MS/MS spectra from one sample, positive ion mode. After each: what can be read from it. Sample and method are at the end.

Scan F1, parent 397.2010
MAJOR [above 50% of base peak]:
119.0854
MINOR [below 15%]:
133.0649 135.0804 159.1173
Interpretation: The ion is C24H29O5+. Retention time: 6.6 min.

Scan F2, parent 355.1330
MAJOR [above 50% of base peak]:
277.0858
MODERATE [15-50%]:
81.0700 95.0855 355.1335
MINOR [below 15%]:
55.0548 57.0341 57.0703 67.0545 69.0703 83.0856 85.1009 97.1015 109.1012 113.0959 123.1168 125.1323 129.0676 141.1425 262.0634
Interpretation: Assigned ions: 277.0858 C18H13O3+, 81.0700 C6H9+, 69.0703 C5H9+, 57.0703 C4H9+, 57.0341 C3H5O+, 55.0548 C4H7+. Level 4: C24H19O3+. Retention time: 6.5 min.

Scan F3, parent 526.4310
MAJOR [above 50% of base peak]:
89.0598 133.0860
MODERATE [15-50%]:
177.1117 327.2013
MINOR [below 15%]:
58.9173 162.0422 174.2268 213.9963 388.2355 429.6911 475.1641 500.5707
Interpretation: C27H60NO8+; most likely C27H56O8 as [M+NH4]+. No structure assigned. Class: Organooxygen compounds. Retention time: 7.4 min.
Chance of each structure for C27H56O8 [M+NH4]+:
CCCCCCCCCCCCCOCCOCCOCCOCCOCCOCCOCCO: 19%
CCCCCCCCCCCC(C)OCCOCCOCCOCCOCCOCCOCCO (in silico): 10%
something else: 71%

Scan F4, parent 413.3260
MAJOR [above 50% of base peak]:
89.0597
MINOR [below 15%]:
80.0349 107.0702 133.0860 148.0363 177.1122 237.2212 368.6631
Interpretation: The ion is C24H45O5+. Retention time: 6.2 min.

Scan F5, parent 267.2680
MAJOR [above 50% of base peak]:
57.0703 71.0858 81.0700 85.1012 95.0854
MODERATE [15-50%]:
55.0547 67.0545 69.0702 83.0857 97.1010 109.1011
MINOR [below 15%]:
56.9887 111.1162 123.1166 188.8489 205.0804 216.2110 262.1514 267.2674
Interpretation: Assigned ions: 95.0854 C7H11+, 81.0700 C6H9+, 71.0858 C5H11+, 57.0703 C4H9+. The ion is C18H35O+. Class: Fatty Acyls. Retention time: 8.5 min.

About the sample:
Source given for the study: environmental samples
Instrument: Q Exactive
Method: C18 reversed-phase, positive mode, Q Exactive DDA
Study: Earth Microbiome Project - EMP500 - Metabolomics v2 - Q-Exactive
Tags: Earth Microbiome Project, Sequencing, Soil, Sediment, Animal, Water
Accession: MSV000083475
